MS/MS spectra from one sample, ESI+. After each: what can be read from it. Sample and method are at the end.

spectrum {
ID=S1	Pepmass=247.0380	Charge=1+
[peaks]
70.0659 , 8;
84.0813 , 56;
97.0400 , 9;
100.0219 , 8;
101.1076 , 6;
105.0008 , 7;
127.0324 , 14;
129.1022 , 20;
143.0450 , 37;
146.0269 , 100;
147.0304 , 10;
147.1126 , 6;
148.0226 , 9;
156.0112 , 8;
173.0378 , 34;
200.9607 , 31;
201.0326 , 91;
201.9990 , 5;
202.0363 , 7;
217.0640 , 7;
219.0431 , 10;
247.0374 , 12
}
C8H11N2O5S+; most likely C8H10N2O5S as [M+H]+. No structure assigned. Likely class: Carboxylic acids and derivatives. (p = 0.85). Retention time: 643 s. Energy setting: 30.
Fragment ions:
- 70.0659 C4H8N+
- 84.0813 C5H10N+
- 97.0400 C4H5N2O+
- 100.0219 C4H6NS+
- 105.0008 C3H5O2S+
- 127.0324 C5H7N2S+
- 143.0450 C5H7N2O3+
- 146.0269 C5H8NO2S+
- 156.0112 C6H6NO2S+ (C2H5NO3 lost)
- 173.0378 C6H9N2O2S+ (C2H2O3 lost)
- 201.0326 C7H9N2O3S+ (CH2O2 lost)
- 219.0431 C7H11N2O4S+ (CO lost)
- 247.0374 precursor

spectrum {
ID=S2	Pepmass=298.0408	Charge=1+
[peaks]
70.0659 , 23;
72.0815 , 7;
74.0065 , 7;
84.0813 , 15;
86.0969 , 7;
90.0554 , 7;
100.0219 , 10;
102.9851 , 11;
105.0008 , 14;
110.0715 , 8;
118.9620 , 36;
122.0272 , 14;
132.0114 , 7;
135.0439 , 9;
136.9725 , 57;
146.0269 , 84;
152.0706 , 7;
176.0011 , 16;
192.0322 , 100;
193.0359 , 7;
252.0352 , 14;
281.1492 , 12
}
C9H16NO6S2+; most likely C9H15NO6S2 as [M+H]+. No structure assigned. Likely class: Carboxylic acids and derivatives. (p = 0.96). Retention time: 643 s. Energy setting: 30.
Fragment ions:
- 70.0659 C4H8N+
- 72.0815 C4H10N+
- 74.0065 C2H4NS+
- 84.0813 C5H10N+
- 86.0969 C5H12N+
- 90.0554 C3H8NO2+
- 100.0219 C4H6NS+
- 102.9851 C3H3O2S+
- 105.0008 C3H5O2S+
- 118.9620 C3H3OS2+
- 122.0272 C3H8NO2S+
- 132.0114 C4H6NO2S+
- 135.0439 C8H7O2+
- 136.9725 C3H5O2S2+
- 146.0269 C5H8NO2S+
- 152.0706 C8H10NO2+
- 176.0011 C5H6NO4S+
- 192.0322 C6H10NO4S+
- 252.0352 C8H14NO4S2+ (CH2O2 lost)
Candidates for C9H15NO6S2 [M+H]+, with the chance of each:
- CC(NC(CSSCCC(=O)O)C(=O)O)C(=O)O (in silico), p=0.21
- something else, p=0.79

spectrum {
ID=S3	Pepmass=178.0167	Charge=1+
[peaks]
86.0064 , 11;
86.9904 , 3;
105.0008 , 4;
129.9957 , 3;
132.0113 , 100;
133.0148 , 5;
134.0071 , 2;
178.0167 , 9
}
Ion formula C5H8NO4S+; adduct and structure open. Likely class: Carboxylic acids and derivatives. (p = 1.00). Retention time: 644 s. Energy setting: 30.
Fragment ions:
- 86.0064 C3H4NS+ (C2H4O4 lost)
- 105.0008 C3H5O2S+ (C2H3NO2 lost)
- 132.0113 C4H6NO2S+ (CH2O2 lost)
- 178.0167 precursor

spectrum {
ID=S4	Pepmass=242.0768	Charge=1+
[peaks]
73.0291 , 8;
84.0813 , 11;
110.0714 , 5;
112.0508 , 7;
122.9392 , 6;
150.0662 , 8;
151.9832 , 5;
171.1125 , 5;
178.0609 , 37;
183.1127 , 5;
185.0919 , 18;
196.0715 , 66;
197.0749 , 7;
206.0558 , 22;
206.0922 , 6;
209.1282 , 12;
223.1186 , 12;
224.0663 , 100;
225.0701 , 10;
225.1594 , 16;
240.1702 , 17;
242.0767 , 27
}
C9H12N3O5+; most likely C9H11N3O5 as [M+H]+. No structure assigned. (p = 0.98). Retention time: 644 s. Energy setting: 30.
Fragment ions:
- 73.0291 C3H5O2+
- 84.0813 C5H10N+
- 110.0714 C5H8N3+
- 112.0508 C4H6N3O+
- 150.0662 C7H8N3O+ (C2H4O4 lost)
- 178.0609 C8H8N3O2+ (CH2O2 + H2O lost)
- 196.0715 C8H10N3O3+ (CH2O2 lost)
- 206.0558 C9H8N3O3+ (2 H2O lost)
- 224.0663 C9H10N3O4+ (H2O lost)
- 242.0767 precursor

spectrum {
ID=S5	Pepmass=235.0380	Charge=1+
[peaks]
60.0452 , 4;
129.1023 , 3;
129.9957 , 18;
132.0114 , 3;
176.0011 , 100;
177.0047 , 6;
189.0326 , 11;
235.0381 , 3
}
C7H11N2O5S+; most likely C7H10N2O5S as [M+H]+. No structure assigned. Likely class: Carboxylic acids and derivatives. (p = 0.97). Retention time: 646 s. Energy setting: 30.
Fragment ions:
- 60.0452 C2H6NO+
- 129.9957 C4H4NO2S+
- 176.0011 C5H6NO4S+ (C2H5NO lost)
- 189.0326 C6H9N2O3S+ (CH2O2 lost)
- 235.0381 precursor

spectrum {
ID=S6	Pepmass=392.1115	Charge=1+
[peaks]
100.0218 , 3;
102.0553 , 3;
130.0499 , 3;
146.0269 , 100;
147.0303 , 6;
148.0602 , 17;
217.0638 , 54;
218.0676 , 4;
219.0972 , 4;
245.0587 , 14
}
C14H22N3O8S+; most likely C14H21N3O8S as [M+H]+. No structure assigned. Likely class: Carboxylic acids and derivatives. (p = 0.94). Retention time: 648 s. Energy setting: 30.
Fragment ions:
- 146.0269 C5H8NO2S+
- 148.0602 C5H10NO4+
- 217.0638 C8H13N2O3S+
- 219.0972 C8H15N2O5+
- 245.0587 C9H13N2O4S+

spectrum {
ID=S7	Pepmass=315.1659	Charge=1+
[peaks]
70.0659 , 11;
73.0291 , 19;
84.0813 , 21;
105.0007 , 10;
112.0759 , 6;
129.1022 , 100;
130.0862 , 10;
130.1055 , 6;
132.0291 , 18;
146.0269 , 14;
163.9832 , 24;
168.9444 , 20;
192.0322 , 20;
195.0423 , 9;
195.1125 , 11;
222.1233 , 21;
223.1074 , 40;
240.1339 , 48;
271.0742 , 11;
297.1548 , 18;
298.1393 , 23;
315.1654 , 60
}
Ion formula C13H23N4O5+; adduct and structure open. (p = 0.95). Retention time: 648 s. Energy setting: 30.
Fragment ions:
- 70.0659 C4H8N+
- 73.0291 C3H5O2+
- 84.0813 C5H10N+
- 112.0759 C6H10NO+
- 129.1022 C6H13N2O+
- 130.0862 C6H12NO2+
- 132.0291 C4H6NO4+
- 195.1125 C10H15N2O2+
- 222.1233 C11H16N3O2+ (C2H7NO3 lost)
- 223.1074 C11H15N2O3+ (C2H8N2O2 lost)
- 240.1339 C11H18N3O3+ (C2H5NO2 lost)
- 297.1548 C13H21N4O4+ (H2O lost)
- 298.1393 C13H20N3O5+ (NH3 lost)
- 315.1654 precursor

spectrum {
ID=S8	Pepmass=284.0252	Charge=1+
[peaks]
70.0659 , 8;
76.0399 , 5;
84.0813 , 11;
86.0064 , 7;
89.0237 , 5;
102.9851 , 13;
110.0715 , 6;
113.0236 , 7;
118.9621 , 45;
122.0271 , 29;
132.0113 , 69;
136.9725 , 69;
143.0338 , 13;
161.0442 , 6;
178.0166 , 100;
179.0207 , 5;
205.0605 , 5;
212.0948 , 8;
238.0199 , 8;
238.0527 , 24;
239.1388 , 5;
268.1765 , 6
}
C8H14NO6S2+; most likely C8H13NO6S2 as [M+H]+. No structure assigned. Likely class: Carboxylic acids and derivatives. (p = 0.98). Retention time: 651 s. Energy setting: 30.
Fragment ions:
- 70.0659 C4H8N+
- 76.0399 C2H6NO2+
- 84.0813 C5H10N+
- 86.0064 C3H4NS+
- 89.0237 C3H5O3+
- 102.9851 C3H3O2S+
- 113.0236 C5H5O3+
- 118.9621 C3H3OS2+
- 122.0271 C3H8NO2S+
- 132.0113 C4H6NO2S+
- 136.9725 C3H5O2S2+
- 143.0338 C6H7O4+
- 161.0442 C6H9O5+
- 178.0166 C5H8NO4S+
- 238.0199 C7H12NO4S2+ (CH2O2 lost)
Candidates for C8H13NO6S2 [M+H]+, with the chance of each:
- O=C(O)CCSSCC(NCC(=O)O)C(=O)O (in silico), p=0.16
- something else, p=0.84

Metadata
Organism or sample type: Mus musculus gut microbiota
Acquired on: Thermo Q Exactive Orbitrap
Sample: material: culture medium of fecal microbiota; dose: 4 g/L; method: HILIC positive mode; treatment: 13C-cellulose; time: 24 h; matrix: Media
Title: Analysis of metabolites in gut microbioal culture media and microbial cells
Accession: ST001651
